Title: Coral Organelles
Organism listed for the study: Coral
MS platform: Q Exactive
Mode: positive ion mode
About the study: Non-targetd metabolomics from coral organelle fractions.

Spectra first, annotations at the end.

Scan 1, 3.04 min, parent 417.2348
86.0966, 100 <C5H12N+>
102.0551, 7 <C4H8NO2+>
129.1026, 7 <C6H13N2O+>
143.1181, 9 <C7H15N2O+>
144.0656, 7 <C6H10NO3+>
144.0808, 5 <C10H10N+>
148.0606, 10 <C5H10NO4+>
157.1336, 22 <C8H17N2O+>
162.0761, 19 <C6H12NO4+>
171.1126, 10 <C8H15N2O2+>
183.1130, 5 <C9H15N2O2+>
185.1289, 16 <C9H17N2O2+>
187.0720, 5 <C7H11N2O4+>
187.1082, 17 <C8H15N2O3+>
189.1233, 7 <C8H17N2O3+>
199.1800, 8 <C11H23N2O+>
201.1234, 5 <C9H17N2O3+>
215.1026, 11 <C9H15N2O4+>
229.1193, 15 <C10H17N2O4+>
229.1548, 16 <C11H21N2O3+>
233.1134, 26 <C9H17N2O5+>
247.1291, 6 <C10H19N2O5+>
Scan 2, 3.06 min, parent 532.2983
84.0447, 10 <C4H6NO+>
86.0966, 100 <C5H12N+>
102.0550, 8 <C4H8NO2+>
130.0499, 11 <C5H8NO3+>
131.0816, 13 <C5H11N2O2+>
148.0604, 46 <C5H10NO4+>
159.0767, 27 <C6H11N2O3+>
159.1128, 6 <C7H15N2O2+>
185.1279, 4 <C9H17N2O2+>
185.1652, 5 <C10H21N2O+>
187.0721, 8 <C7H11N2O4+>
187.1080, 6 <C8H15N2O3+>
187.1442, 4 <C9H19N2O2+>
199.1806, 50 <C11H23N2O+>
201.1233, 9 <C9H17N2O3+>
205.0821, 28 <C7H13N2O5+>
215.1394, 10 <C10H19N2O3+>
227.1754, 32 <C12H23N2O2+>
306.1294, 53 <C11H20N3O7+>
328.2227, 10 <C16H30N3O4+>
385.2464, 7
514.2807, 5
Scan 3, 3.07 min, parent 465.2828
83.0605, 4 <C4H7N2+>
84.0446, 3
84.0810, 3
86.0966, 5 <C5H12N+>
110.0714, 70 <C5H8N3+>
127.0325, 3
138.0661, 3
144.0809, 6 <C10H10N+>
169.1337, 59 <C9H17N2O+>
197.1285, 36 <C10H17N2O2+>
207.1242, 3
217.1090, 8 <C11H13N4O+>
231.1705, 6 <C11H23N2O3+>
235.1192, 77 <C11H15N4O2+>
251.1505, 4
288.1823, 11 <C15H22N5O+>
298.1669, 4
316.1770, 68 <C16H22N5O2+>
328.2233, 19 <C16H30N3O4+>
334.1876, 6 <C16H24N5O3+>
447.2717, 100 <C22H35N6O4+ (H2O lost)>
465.2835, 25 <C22H37N6O5+ precursor>
Scan 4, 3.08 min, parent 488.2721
84.0812, 17 <C5H10N+>
86.0966, 100 <C5H12N+>
102.0551, 11 <C4H8NO2+>
116.0706, 10 <C5H10NO2+>
117.1022, 12 <C5H13N2O+>
129.1021, 21 <C6H13N2O+>
133.0608, 16 <C4H9N2O3+>
143.1179, 14 <C7H15N2O+>
148.0607, 16 <C5H10NO4+>
171.1129, 13 <C8H15N2O2+>
185.1653, 9 <C10H21N2O+>
199.1802, 28 <C11H23N2O+>
201.1234, 9 <C9H17N2O3+>
211.1080, 12 <C10H15N2O3+>
215.1392, 21 <C10H19N2O3+>
227.1757, 14 <C12H23N2O2+>
228.1348, 23 <C10H18N3O3+>
229.1184, 13 <C10H17N2O4+>
245.0771, 10 <C9H13N2O6+>
246.1451, 10 <C10H20N3O4+>
261.1445, 8 <C11H21N2O5+>
262.1031, 20 <C9H16N3O6+>
Scan 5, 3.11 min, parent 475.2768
84.0446, 7 <C4H6NO+>
86.0966, 100 <C5H12N+>
102.0552, 5 <C4H8NO2+>
129.1020, 4 <C6H13N2O+>
130.0499, 4
148.0605, 24 <C5H10NO4+>
187.1078, 12 <C8H15N2O3+>
199.1806, 33 <C11H23N2O+>
213.0872, 6 <C9H13N2O4+>
215.1033, 10 <C9H15N2O4+>
215.1386, 9 <C10H19N2O3+>
227.1758, 18 <C12H23N2O2+>
229.1187, 4
231.0982, 24 <C9H15N2O5+>
233.1126, 4
243.1340, 7 <C11H19N2O4+>
249.1084, 43 <C9H17N2O6+>
259.0934, 6 <C10H15N2O6+>
261.1445, 8 <C11H21N2O5+>
328.2228, 4 <C16H30N3O4+>
344.1822, 9 <C15H26N3O6+>
457.2675, 9 <C21H37N4O7+ (H2O lost)>
Scan 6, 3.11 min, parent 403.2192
84.0446, 7 <C4H6NO+>
84.0810, 5 <C5H10N+>
86.0966, 100 <C5H12N+>
102.0548, 5 <C4H8NO2+>
116.0706, 12 <C5H10NO2+>
118.0863, 3
127.0865, 3
129.1023, 31 <C6H13N2O+>
140.0376, 4
157.0974, 13 <C7H13N2O2+>
173.1286, 11 <C8H17N2O2+>
183.1127, 6 <C9H15N2O2+>
187.1079, 18 <C8H15N2O3+>
189.1234, 14 <C8H17N2O3+>
197.1287, 4 <C10H17N2O2+>
199.1806, 4
201.1235, 13 <C9H17N2O3+>
203.1394, 6 <C9H19N2O3+>
215.1026, 9 <C9H15N2O4+>
229.1185, 13 <C10H17N2O4+>
247.1292, 17 <C10H19N2O5+>
270.1443, 4 <C12H20N3O4+>
Scan 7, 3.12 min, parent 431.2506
84.0446, 4
84.0810, 5 <C5H10N+>
86.0966, 100 <C5H12N+>
120.0808, 4
148.0604, 9 <C5H10NO4+>
157.1334, 6 <C8H17N2O+>
185.1286, 9 <C9H17N2O2+>
185.1647, 16 <C10H21N2O+>
187.0715, 12 <C7H11N2O4+>
189.1238, 4
199.1806, 45 <C11H23N2O+>
201.1228, 3
205.0825, 10 <C7H13N2O5+>
213.1603, 13 <C11H21N2O2+>
215.1396, 8 <C10H19N2O3+>
219.1347, 6 <C9H19N2O4+>
227.1754, 16 <C12H23N2O2+>
229.1551, 12 <C11H21N2O3+>
243.1335, 7 <C11H19N2O4+>
247.1294, 6 <C10H19N2O5+>
261.1440, 5 <C11H21N2O5+>
284.1957, 4
Scan 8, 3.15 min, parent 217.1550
80.9481, 1
84.0446, 30 <C4H6NO+>
84.0807, 2 <C5H10N+>
88.1122, 100 <C5H14N+>
102.0550, 2
116.0706, 2
129.1020, 3 <C6H13N2O+ (C4H8O2 lost)>
130.0499, 17 <C5H8NO3+ (C5H13N lost)>
171.1492, 21 <C9H19N2O+ (CH2O2 lost)>
199.1440, 1 <C10H19N2O2+ (H2O lost)>
200.1281, 91 <C10H18NO3+ (NH3 lost)>
217.1548, 24 <C10H21N2O3+ precursor>
Scan 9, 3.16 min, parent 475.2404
84.0444, 5 <C4H6NO+>
84.0811, 4
86.0966, 100 <C5H12N+>
102.0551, 6 <C4H8NO2+>
129.1021, 4
130.0500, 3
148.0606, 24 <C5H10NO4+>
169.0970, 8 <C8H13N2O2+>
183.1133, 9 <C9H15N2O2+>
187.1079, 18 <C8H15N2O3+>
195.1488, 4
201.1235, 41 <C9H17N2O3+>
213.1236, 4
215.1031, 28 <C9H15N2O4+>
215.1218, 4
229.1187, 30 <C10H17N2O4+>
247.1291, 11 <C10H19N2O5+>
261.1445, 44 <C11H21N2O5+>
261.1707, 3
328.1894, 9
358.1643, 3
431.1879, 3
Scan 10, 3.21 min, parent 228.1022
79.0543, 4 <C6H7+>
80.0497, 46 <C5H6N+>
84.0811, 4
86.0966, 3
100.1123, 5
101.1154, 3
103.0543, 33 <C8H7+>
105.0701, 3 <C8H9+>
105.9351, 1
107.0492, 19 <C7H7O+>
116.0709, 1
121.0650, 2
128.9509, 1
129.1023, 16
131.0492, 46 <C9H7O+ (C5H7NO lost)>
146.9620, 1
149.0600, 7 <C9H9O2+ (C5H5N lost)>
154.0868, 1
163.9401, 4
181.9511, 4
210.1680, 2
228.1022, 100 <C14H14NO2+ precursor>
Scan 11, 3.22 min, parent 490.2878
86.0966, 100 <C5H12N+>
101.0708, 7 <C4H9N2O+>
118.0862, 8 <C5H12NO2+>
129.1020, 14 <C6H13N2O+>
157.1338, 5 <C8H17N2O+>
173.1286, 77 <C8H17N2O2+>
177.0868, 20 <C6H13N2O4+>
183.9947, 5
187.1445, 8 <C9H19N2O2+>
200.9073, 5
201.1233, 90 <C9H17N2O3+>
203.1037, 7 <C8H15N2O4+>
215.1387, 6 <C10H19N2O3+>
225.1064, 5
229.1186, 8 <C10H17N2O4+>
230.9542, 5
250.3100, 5
258.1427, 6
272.1612, 8 <C12H22N3O4+>
290.1701, 10 <C12H24N3O5+>
314.2075, 5 <C15H28N3O4+>
Scan 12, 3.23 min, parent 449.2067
84.0447, 5 <C4H6NO+>
84.0810, 4
86.0966, 37 <C5H12N+>
102.0549, 3
104.0529, 100 <C4H10NS+>
113.0710, 13 <C5H9N2O+>
120.0808, 3
129.1021, 3
130.0499, 6 <C5H8NO3+>
148.0606, 26 <C5H10NO4+>
161.0747, 10 <C6H13N2OS+>
171.1130, 8 <C8H15N2O2+>
172.1163, 8 <C9H18NS+>
173.0929, 3
189.0695, 6
205.0815, 5 <C7H13N2O5+>
217.1372, 11 <C10H21N2OS+>
245.1325, 5 <C11H21N2O2S+>
257.1326, 6 <C12H21N2O2S+>
279.1009, 26 <C10H19N2O5S+>
302.1538, 6 <C13H24N3O3S+>
336.1234, 5 <C12H22N3O6S+>

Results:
1 (417.2348): Likely formula C18H32N4O7 ([M+H]+, ion C18H33N4O7+).
2 (532.2983): Likely formula C23H41N5O9 ([M+H]+, ion C23H42N5O9+). Class: Polypeptides.
3 (465.2828): Likely formula C22H36N6O5 ([M+H]+, ion C22H37N6O5+). Class: Polypeptides.
4 (488.2721): Likely formula C21H37N5O8 ([M+H]+, ion C21H38N5O8+).
5 (475.2768): Likely formula C21H38N4O8 ([M+H]+, ion C21H39N4O8+).
Possible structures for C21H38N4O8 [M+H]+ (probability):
- 14% CCC(C)C(N)C(=O)NC(CC(C)C)C(=O)NC(C(=O)NC(CCC(=O)O)C(=O)O)C(C)O
- 8% CCC(C)C(N)C(=O)NC(C(=O)NC(C(=O)NC(CCC(=O)O)C(=O)O)C(C)O)C(C)CC (in silico)
- 3% CCC(C)C(NC(=O)C(N)CC(C)C)C(=O)NC(C(=O)NC(CCC(=O)O)C(=O)O)C(C)O (in silico)
- 75% none of these
6 (403.2192): Likely formula C17H30N4O7 ([M+H]+, ion C17H31N4O7+).
7 (431.2506): Likely formula C19H34N4O7 ([M+H]+, ion C19H35N4O7+). Class: Polypeptides.
8 (217.1550): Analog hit: Theanine | CCNC(=O)CCC(N)C(=O)O | [M+H]+ | delta +42.0470 | +C3H6. Ion C10H21N2O3+, neutral C10H20N2O3. The formula is firmer than the structure.
9 (475.2404): Likely formula C20H34N4O9 ([M+H]+, ion C20H35N4O9+). Class: Polypeptides.
10 (228.1022): Likely formula C14H14NO2 ([M]+, ion C14H14NO2+).
Possible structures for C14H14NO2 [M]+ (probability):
- 22% O=C(O)C(Cc1ccccc1)[n+]1ccccc1 (in silico)
- 78% none of these
11 (490.2878): Likely formula C21H39N5O8 ([M+H]+, ion C21H40N5O8+).
12 (449.2067): Likely formula C18H32N4O7S ([M+H]+, ion C18H33N4O7S+). Class: Polypeptides.
Possible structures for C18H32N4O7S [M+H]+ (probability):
- 11% CSCCC(N)C(=O)NC(CC(C)C)C(=O)NC(CC(=O)O)C(=O)NC(C)C(=O)O (in silico)
- 89% none of these
